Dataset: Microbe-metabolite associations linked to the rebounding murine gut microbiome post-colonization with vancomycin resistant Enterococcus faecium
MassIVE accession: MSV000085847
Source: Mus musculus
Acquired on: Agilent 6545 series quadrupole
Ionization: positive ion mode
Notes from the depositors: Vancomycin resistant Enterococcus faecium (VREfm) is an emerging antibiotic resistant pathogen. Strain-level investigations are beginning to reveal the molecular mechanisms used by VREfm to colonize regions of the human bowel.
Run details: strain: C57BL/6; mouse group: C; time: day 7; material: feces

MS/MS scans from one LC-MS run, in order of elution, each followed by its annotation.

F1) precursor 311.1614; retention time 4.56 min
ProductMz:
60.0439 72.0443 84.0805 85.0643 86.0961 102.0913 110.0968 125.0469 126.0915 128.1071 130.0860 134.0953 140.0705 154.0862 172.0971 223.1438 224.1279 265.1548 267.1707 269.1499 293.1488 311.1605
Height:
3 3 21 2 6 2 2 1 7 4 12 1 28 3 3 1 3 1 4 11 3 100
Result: Ion C15H23N2O5+, likely [M+H]+ of C15H22N2O5; structure open. Likely class: Carboxylic acids and derivatives.
Annotated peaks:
m/z 60.0439 C2H6NO+
m/z 72.0443 C3H6NO+
m/z 84.0805 C5H10N+
m/z 85.0643 C5H9O+
m/z 86.0961 C5H12N+
m/z 102.0913 C5H12NO+
m/z 110.0968 C7H12N+
m/z 126.0915 C7H12NO+
m/z 128.1071 C7H14NO+
m/z 130.0860 C6H12NO2+
m/z 134.0953 C9H12N+
m/z 140.0705 C7H10NO2+
m/z 154.0862 C8H12NO2+
m/z 172.0971 C8H14NO3+
m/z 223.1438 C12H19N2O2+ (loss of C3H4O3)
m/z 224.1279 C12H18NO3+ (loss of C3H5NO2)
m/z 265.1548 C14H21N2O3+ (loss of CH2O2)
m/z 267.1707 C14H23N2O3+ (loss of CO2)
m/z 269.1499 C13H21N2O4+ (loss of C2H2O)
m/z 293.1488 C15H21N2O4+ (loss of H2O)
m/z 311.1605 C15H23N2O5+ precursor
Structure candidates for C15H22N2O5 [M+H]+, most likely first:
COc1cn(CCCCC(NC(C)=O)C(=O)O)c(C)cc1=O (in silico) (7%)
CCc1c(O)c(=O)ccn1CCCCC(NC(C)=O)C(=O)O (in silico) (3%)
other (90%)

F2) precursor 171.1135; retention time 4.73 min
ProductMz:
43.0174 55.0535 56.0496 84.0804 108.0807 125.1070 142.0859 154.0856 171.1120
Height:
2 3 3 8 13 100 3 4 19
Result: Ion formula C8H15N2O2+; adduct and structure open. Likely class: Carboxylic acids and derivatives.
Annotated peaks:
m/z 84.0804 C5H10N+ (loss of C3H5NO2)
m/z 108.0807 C7H10N+ (loss of CH5NO2)
m/z 125.1070 C7H13N2+ (loss of CH2O2)
m/z 154.0856 C8H12NO2+ (loss of NH3)
m/z 171.1120 C8H15N2O2+ precursor

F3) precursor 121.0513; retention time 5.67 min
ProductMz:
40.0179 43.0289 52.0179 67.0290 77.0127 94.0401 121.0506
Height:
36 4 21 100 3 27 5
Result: C5H4N4, seen as [M+H]+. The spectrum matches Purine, c1ncc2nc[nH]c2n1 (MSI level 2). No standard was run, so an isomer is possible. Compound class: Organoheterocyclic compounds > Imidazopyrimidines.
Annotated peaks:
m/z 40.0179 C2H2N+ (loss of C3H3N3)
m/z 52.0179 C3H2N+ (loss of C2H3N3)
m/z 67.0290 C3H3N2+ (loss of C2H2N2)
m/z 94.0401 C4H4N3+ (loss of HCN)
m/z 121.0506 C5H5N4+ precursor

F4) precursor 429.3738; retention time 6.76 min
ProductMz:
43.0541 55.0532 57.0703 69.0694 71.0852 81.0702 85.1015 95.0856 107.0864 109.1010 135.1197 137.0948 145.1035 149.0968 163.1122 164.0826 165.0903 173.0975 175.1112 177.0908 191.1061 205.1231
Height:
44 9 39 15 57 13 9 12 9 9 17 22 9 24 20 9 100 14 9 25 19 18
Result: Ion formula C29H49O2+; adduct and structure open.
Annotated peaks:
m/z 43.0541 C3H7+
m/z 55.0532 C4H7+
m/z 57.0703 C4H9+
m/z 69.0694 C5H9+
m/z 71.0852 C5H11+
m/z 81.0702 C6H9+
m/z 85.1015 C6H13+
m/z 95.0856 C7H11+
m/z 109.1010 C8H13+
m/z 163.1122 C11H15O+
m/z 165.0903 C10H13O2+
m/z 175.1112 C12H15O+
m/z 177.0908 C11H13O2+
m/z 191.1061 C12H15O2+

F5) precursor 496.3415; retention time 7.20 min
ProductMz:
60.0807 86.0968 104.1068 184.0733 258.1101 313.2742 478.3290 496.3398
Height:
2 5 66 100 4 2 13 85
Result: Lipid: LPC 16:0 (C24H50NO7P, [M+H]+). Branching and the place of the chain on the backbone are not determined.
Annotated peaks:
m/z 86.0968 C5H12N+
m/z 104.1068 C5H14NO+
m/z 184.0733 C5H15NO4P+
m/z 478.3290 C24H49NO6P+ (loss of H2O)
m/z 496.3398 C24H51NO7P+ precursor

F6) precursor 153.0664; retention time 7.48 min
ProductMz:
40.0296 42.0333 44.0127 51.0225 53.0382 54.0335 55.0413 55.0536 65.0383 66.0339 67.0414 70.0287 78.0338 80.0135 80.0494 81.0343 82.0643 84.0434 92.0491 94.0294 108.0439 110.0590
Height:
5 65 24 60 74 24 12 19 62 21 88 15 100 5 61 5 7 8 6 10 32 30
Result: Neutral formula C7H8N2O2 ([M+H]+); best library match N1-Methyl-2-pyridone-5-carboxamide, SMILES n1(C)cc(C(=N)O)ccc1=O. Compound class: Organoheterocyclic compounds / Pyridines and derivatives.
Annotated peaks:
m/z 42.0333 C2H4N+
m/z 44.0127 CH2NO+
m/z 51.0225 C4H3+
m/z 53.0382 C4H5+
m/z 54.0335 C3H4N+ (loss of C4H5NO2)
m/z 55.0536 C4H7+ (loss of C3H2N2O2)
m/z 65.0383 C5H5+ (loss of C2H4N2O2)
m/z 66.0339 C4H4N+ (loss of C3H5NO2)
m/z 70.0287 C3H4NO+ (loss of C4H5NO)
m/z 78.0338 C5H4N+ (loss of C2H5NO2)
m/z 80.0494 C5H6N+ (loss of C2H3NO2)
m/z 82.0643 C5H8N+ (loss of C2HNO2)
m/z 84.0434 C4H6NO+ (loss of C3H3NO)
m/z 92.0491 C6H6N+ (loss of CH3NO2)
m/z 94.0294 C5H4NO+ (loss of C2H5NO)
m/z 108.0439 C6H6NO+ (loss of CH3NO)
m/z 110.0590 C6H8NO+ (loss of HNCO)

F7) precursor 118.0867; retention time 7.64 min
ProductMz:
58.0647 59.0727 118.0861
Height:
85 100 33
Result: Ion formula C5H12NO2+; adduct and structure open.
Annotated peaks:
m/z 58.0647 C3H8N+ (loss of C2H4O2)
m/z 118.0861 C5H12NO2+ precursor

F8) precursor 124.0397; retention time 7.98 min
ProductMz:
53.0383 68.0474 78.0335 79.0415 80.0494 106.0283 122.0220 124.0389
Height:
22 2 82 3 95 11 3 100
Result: [M+H]+ of nicotinic acid (C6H5NO2); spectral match. O=C(O)c1cccnc1 Regioisomers cannot be ruled out by MS2. Class: Pyridines and derivatives.
Annotated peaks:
m/z 53.0383 C4H5+ (loss of C2HNO2)
m/z 78.0335 C5H4N+ (loss of CH2O2)
m/z 80.0494 C5H6N+ (loss of CO2)
m/z 106.0283 C6H4NO+ (loss of H2O)
m/z 124.0389 C6H6NO2+ precursor

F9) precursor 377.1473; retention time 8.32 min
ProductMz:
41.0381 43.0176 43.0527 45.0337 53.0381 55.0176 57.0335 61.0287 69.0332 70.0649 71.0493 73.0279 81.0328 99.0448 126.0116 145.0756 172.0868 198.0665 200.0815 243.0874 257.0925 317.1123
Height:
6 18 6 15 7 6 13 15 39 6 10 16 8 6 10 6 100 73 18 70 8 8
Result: [M+H]+ of Riboflavin (C17H20N4O6); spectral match. C(O)(Cn1c2nc(=O)[nH]c(=O)c-2nc2cc(C)c(C)cc21)C(O)C(O)CO. Compound class: Pteridines and derivatives.
Annotated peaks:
m/z 41.0381 C3H5+
m/z 43.0176 C2H3O+
m/z 45.0337 C2H5O+
m/z 53.0381 C4H5+
m/z 55.0176 C3H3O+
m/z 57.0335 C3H5O+
m/z 61.0287 C2H5O2+
m/z 69.0332 C4H5O+
m/z 71.0493 C4H7O+
m/z 73.0279 C3H5O2+
m/z 81.0328 C5H5O+
m/z 99.0448 C5H7O2+
m/z 145.0756 C9H9N2+
m/z 172.0868 C10H10N3+
m/z 198.0665 C11H8N3O+
m/z 200.0815 C11H10N3O+
m/z 243.0874 C12H11N4O2+

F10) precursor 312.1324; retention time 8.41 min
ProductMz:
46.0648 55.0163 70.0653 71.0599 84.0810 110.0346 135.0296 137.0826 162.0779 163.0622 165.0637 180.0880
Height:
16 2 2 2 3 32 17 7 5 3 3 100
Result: Neutral formula C12H17N5O5 ([M+H]+); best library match N2,N2-Dimethylguanosine, SMILES CN(C)c1nc(O)c2ncn(C3OC(CO)C(O)C3O)c2n1. Compound class: Nucleosides, nucleotides, and analogues / Purine nucleosides.
Annotated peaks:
m/z 46.0648 C2H8N+
m/z 71.0599 C3H7N2+
m/z 110.0346 C4H4N3O+
m/z 135.0296 C5H3N4O+
m/z 137.0826 C6H9N4+
m/z 162.0779 C7H8N5+
m/z 180.0880 C7H10N5O+

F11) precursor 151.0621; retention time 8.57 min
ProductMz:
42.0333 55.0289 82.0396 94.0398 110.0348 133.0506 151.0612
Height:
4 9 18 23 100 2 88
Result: Ion formula C6H7N4O+; adduct and structure open. Likely class: Imidazopyrimidines.
Annotated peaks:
m/z 42.0333 C2H4N+
m/z 55.0289 C2H3N2+ (loss of C4H4N2O)
m/z 82.0396 C3H4N3+ (loss of C3H3NO)
m/z 94.0398 C4H4N3+ (loss of C2H3NO)
m/z 110.0348 C4H4N3O+ (loss of C2H3N)
m/z 151.0612 C6H7N4O+ precursor

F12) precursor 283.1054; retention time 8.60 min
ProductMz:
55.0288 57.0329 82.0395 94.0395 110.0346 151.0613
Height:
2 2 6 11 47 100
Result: C11H14N4O5, seen as [M+H]+. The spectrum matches 1-Methylinosine, Cn1cnc2c(ncn2C2OC(CO)C(O)C2O)c1=O (MSI level 2). Compound class: Purine nucleosides.
Annotated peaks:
m/z 55.0288 C2H3N2+
m/z 57.0329 C3H5O+
m/z 82.0395 C3H4N3+
m/z 94.0395 C4H4N3+
m/z 110.0346 C4H4N3O+
m/z 151.0613 C6H7N4O+

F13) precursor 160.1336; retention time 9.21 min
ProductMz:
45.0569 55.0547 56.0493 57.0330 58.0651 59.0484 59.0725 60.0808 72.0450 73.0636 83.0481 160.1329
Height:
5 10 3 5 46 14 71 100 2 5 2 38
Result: Ion formula C8H18NO2+; adduct and structure open.
Annotated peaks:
m/z 55.0547 C4H7+
m/z 57.0330 C3H5O+
m/z 58.0651 C3H8N+
m/z 59.0484 C3H7O+
m/z 60.0808 C3H10N+
m/z 160.1329 C8H18NO2+ precursor

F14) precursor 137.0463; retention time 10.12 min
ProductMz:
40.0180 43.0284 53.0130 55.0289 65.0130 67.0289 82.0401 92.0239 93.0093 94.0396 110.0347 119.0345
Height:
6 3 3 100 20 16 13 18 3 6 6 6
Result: Neutral formula C5H4N4O ([M+H]+); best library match Hypoxanthine, SMILES n1c[nH]c(=O)c2nc[nH]c12. (Organoheterocyclic compounds / Imidazopyrimidines).
Annotated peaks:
m/z 40.0180 C2H2N+ (loss of C3H3N3O)
m/z 53.0130 C2HN2+ (loss of C3H4N2O)
m/z 55.0289 C2H3N2+ (loss of C3H2N2O)
m/z 65.0130 C3HN2+ (loss of C2H4N2O)
m/z 67.0289 C3H3N2+ (loss of C2H2N2O)
m/z 82.0401 C3H4N3+ (loss of C2HNO)
m/z 92.0239 C4H2N3+ (loss of CH3NO)
m/z 94.0396 C4H4N3+ (loss of HNCO)
m/z 110.0347 C4H4N3O+ (loss of HCN)
m/z 119.0345 C5H3N4+ (loss of H2O)

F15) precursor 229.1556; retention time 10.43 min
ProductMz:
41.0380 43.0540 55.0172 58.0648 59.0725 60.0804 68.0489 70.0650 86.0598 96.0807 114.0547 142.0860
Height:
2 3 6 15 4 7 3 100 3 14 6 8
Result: Ion formula C11H21N2O3+; adduct and structure open. Likely class: Carboxylic acids and derivatives.
Annotated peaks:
m/z 55.0172 C3H3O+
m/z 58.0648 C3H8N+
m/z 60.0804 C3H10N+
m/z 70.0650 C4H8N+
m/z 96.0807 C6H10N+
m/z 114.0547 C5H8NO2+
m/z 142.0860 C7H12NO2+ (loss of C4H9NO)
Structure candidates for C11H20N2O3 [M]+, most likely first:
Tmap, CC(C(=O)N1CCCC1C(=O)[O-])[N+](C)(C)C (30%)
other (70%)

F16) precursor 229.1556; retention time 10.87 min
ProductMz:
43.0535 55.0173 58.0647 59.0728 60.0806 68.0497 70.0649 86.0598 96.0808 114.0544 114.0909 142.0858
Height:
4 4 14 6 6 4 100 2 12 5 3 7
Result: Ion formula C11H21N2O3+; adduct and structure open. Likely class: Carboxylic acids and derivatives.
Annotated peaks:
m/z 55.0173 C3H3O+
m/z 58.0647 C3H8N+
m/z 60.0806 C3H10N+
m/z 68.0497 C4H6N+
m/z 70.0649 C4H8N+
m/z 96.0808 C6H10N+
m/z 114.0544 C5H8NO2+
m/z 142.0858 C7H12NO2+ (loss of C4H9NO)
Structure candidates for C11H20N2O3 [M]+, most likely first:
Tmap, CC(C(=O)N1CCCC1C(=O)[O-])[N+](C)(C)C (30%)
other (70%)

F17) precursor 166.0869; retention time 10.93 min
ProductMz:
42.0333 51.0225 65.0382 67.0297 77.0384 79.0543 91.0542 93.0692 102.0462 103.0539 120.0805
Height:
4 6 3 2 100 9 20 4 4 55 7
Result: C9H11NO2, seen as [M+H]+. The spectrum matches Phenylalanine, c1(CC(N)C(=O)O)ccccc1 (MSI level 2). Compound class: Organic acids and derivatives > Carboxylic acids and derivatives.
Annotated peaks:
m/z 42.0333 C2H4N+
m/z 51.0225 C4H3+
m/z 65.0382 C5H5+
m/z 77.0384 C6H5+ phenyl
m/z 79.0543 C6H7+ (loss of C3H5NO2)
m/z 91.0542 C7H7+ benzyl/tropylium
m/z 93.0692 C7H9+ (loss of C2H3NO2)
m/z 103.0539 C8H7+ (loss of CH5NO2)
m/z 120.0805 C8H10N+ phenylalanine immonium

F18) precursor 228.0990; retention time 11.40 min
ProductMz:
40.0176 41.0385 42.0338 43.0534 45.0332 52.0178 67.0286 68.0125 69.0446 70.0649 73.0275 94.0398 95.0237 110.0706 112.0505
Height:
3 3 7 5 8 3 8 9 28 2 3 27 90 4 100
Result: [M+H]+ of Deoxycytidine (C9H13N3O4); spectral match. N=c1ccn(C2CC(O)C(CO)O2)c(O)n1. (Pyrimidine nucleosides).
Annotated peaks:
m/z 41.0385 C3H5+
m/z 42.0338 C2H4N+
m/z 43.0534 C3H7+
m/z 45.0332 C2H5O+
m/z 52.0178 C3H2N+
m/z 67.0286 C3H3N2+
m/z 68.0125 C3H2NO+
m/z 69.0446 C3H5N2+
m/z 73.0275 C3H5O2+
m/z 94.0398 C4H4N3+
m/z 95.0237 C4H3N2O+
m/z 112.0505 C4H6N3O+

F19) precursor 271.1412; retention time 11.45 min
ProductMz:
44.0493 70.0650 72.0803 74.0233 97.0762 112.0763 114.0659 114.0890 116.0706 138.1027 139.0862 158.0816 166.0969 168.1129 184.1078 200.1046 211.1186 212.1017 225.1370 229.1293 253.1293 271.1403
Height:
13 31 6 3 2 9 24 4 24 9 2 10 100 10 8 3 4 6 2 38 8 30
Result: Ion C11H19N4O4+, likely [M+H]+ of C11H18N4O4; structure open. Likely class: Carboxylic acids and derivatives.
Annotated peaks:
m/z 44.0493 C2H6N+
m/z 70.0650 C4H8N+
m/z 72.0803 C4H10N+
m/z 112.0763 C6H10NO+
m/z 114.0659 C4H8N3O+
m/z 116.0706 C5H10NO2+
m/z 138.1027 C7H12N3+
m/z 158.0816 C7H12NO3+
m/z 166.0969 C8H12N3O+
m/z 168.1129 C8H14N3O+
m/z 184.1078 C8H14N3O2+ (loss of C3H5NO2)
m/z 212.1017 C9H14N3O3+ (loss of C2H5NO)
m/z 229.1293 C9H17N4O3+ (loss of C2H2O)
m/z 253.1293 C11H17N4O3+ (loss of H2O)
m/z 271.1403 C11H19N4O4+ precursor
Structure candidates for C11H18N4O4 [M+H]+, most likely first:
CC(=O)NC(CCCN=C1NC(=O)C(C)N1)C(=O)O (in silico) (20%)
other (80%)

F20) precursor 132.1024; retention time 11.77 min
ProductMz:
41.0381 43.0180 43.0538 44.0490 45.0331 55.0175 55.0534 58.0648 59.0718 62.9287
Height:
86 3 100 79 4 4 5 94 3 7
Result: [M+H]+ of C6H13NO2. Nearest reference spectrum Leucine, CC(C)CC(N)C(=O)O; the fit is partial, so an isomer is as likely. The isomer Norleucine (CCCCC(N)C(=O)O) fits about as well. Compound class: Organic acids and derivatives / Carboxylic acids and derivatives.
Annotated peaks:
m/z 41.0381 C3H5+ (loss of C3H9NO2)
m/z 43.0538 C3H7+ (loss of C3H7NO2)
m/z 44.0490 C2H6N+ (loss of C4H8O2)
m/z 55.0175 C3H3O+ (loss of C3H11NO)
m/z 55.0534 C4H7+ (loss of C2H7NO2)

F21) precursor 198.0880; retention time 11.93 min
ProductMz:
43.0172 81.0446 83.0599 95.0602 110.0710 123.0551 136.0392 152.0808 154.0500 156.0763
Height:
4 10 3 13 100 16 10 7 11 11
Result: Level 3: C8H11N3O3 | [M+H]+ | N-Acetylhistidine or isomer | CC(=O)NC(Cc1cnc[nH]1)C(=O)O. Belongs to Organic acids and derivatives / Carboxylic acids and derivatives.
Annotated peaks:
m/z 43.0172 C2H3O+
m/z 83.0599 C4H7N2+
m/z 95.0602 C5H7N2+
m/z 110.0710 C5H8N3+ (loss of C3H4O3)
m/z 152.0808 C7H10N3O+ (loss of CH2O2)
m/z 156.0763 C6H10N3O2+ (loss of C2H2O)

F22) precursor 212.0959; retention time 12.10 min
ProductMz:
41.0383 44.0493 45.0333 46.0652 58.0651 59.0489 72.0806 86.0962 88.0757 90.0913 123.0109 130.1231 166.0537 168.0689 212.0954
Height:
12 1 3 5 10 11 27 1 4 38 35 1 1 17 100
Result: Ion formula C7H18NO4S+; adduct and structure open. Likely class: Organic sulfonic acids and derivatives.
Annotated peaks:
m/z 41.0383 C3H5+
m/z 45.0333 C2H5O+
m/z 46.0652 C2H8N+
m/z 58.0651 C3H8N+
m/z 59.0489 C3H7O+
m/z 72.0806 C4H10N+
m/z 88.0757 C4H10NO+
m/z 90.0913 C4H12NO+
m/z 123.0109 C3H7O3S+ (loss of C4H11NO)
m/z 168.0689 C5H14NO3S+ (loss of C2H4O)
m/z 212.0954 C7H18NO4S+ precursor

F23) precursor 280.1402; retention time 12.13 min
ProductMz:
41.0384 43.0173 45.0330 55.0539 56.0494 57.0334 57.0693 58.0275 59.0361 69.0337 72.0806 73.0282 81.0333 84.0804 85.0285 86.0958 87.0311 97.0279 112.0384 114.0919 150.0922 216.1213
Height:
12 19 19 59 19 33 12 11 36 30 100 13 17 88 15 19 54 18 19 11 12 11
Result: Ion C11H22NO7+, likely [M+H]+ of C11H21NO7; structure open.
Annotated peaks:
m/z 41.0384 C3H5+
m/z 43.0173 C2H3O+
m/z 45.0330 C2H5O+
m/z 55.0539 C4H7+
m/z 56.0494 C3H6N+
m/z 57.0334 C3H5O+
m/z 57.0693 C4H9+
m/z 69.0337 C4H5O+
m/z 72.0806 C4H10N+
m/z 73.0282 C3H5O2+
m/z 81.0333 C5H5O+
m/z 84.0804 C5H10N+
m/z 85.0285 C4H5O2+
m/z 86.0958 C5H12N+
m/z 97.0279 C5H5O2+
m/z 112.0384 C5H6NO2+
m/z 114.0919 C6H12NO+
Structure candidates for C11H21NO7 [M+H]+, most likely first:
CC(C)C(NCC(=O)C(O)C(O)C(O)CO)C(=O)O (10%)
N-(1-deoxy-fructopyranos-1-yl)-valine betaine, CC(C)C(NCC1(O)OCC(O)C(O)C1O)C(=O)O (9%)
N-(1-Deoxy-1-fructosyl)valine, CC(C)C(NCC1(O)OC(CO)C(O)C1O)C(=O)O (7%)
other (74%)

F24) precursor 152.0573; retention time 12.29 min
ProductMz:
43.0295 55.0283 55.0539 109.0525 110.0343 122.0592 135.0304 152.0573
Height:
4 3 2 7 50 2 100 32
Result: C5H5N5O, seen as [M+H]+. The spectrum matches guanine, Nc1nc(O)c2[nH]cnc2n1 (MSI level 2). Belongs to Imidazopyrimidines.
Annotated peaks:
m/z 55.0283 C2H3N2+ (loss of C3H3N3O)
m/z 110.0343 C4H4N3O+ (loss of CH2N2)
m/z 135.0304 C5H3N4O+ (loss of NH3)
m/z 152.0573 C5H6N5O+ precursor

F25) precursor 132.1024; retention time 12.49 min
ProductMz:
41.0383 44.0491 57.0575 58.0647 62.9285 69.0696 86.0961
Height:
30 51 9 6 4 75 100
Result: Formula C6H13NO2, ion [M+H]+. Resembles Isoleucine (CCC(C)C(N)C(=O)O) but not peak for peak; possibly an isomer. The isomer Norleucine (CCCCC(N)C(=O)O) fits about as well. (Organic acids and derivatives > Carboxylic acids and derivatives).
Annotated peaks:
m/z 41.0383 C3H5+ (loss of C3H9NO2)
m/z 44.0491 C2H6N+ (loss of C4H8O2)
m/z 58.0647 C3H8N+ (loss of C3H6O2)
m/z 69.0696 C5H9+ (loss of CH5NO2)
m/z 86.0961 C5H12N+ (loss of CH2O2)
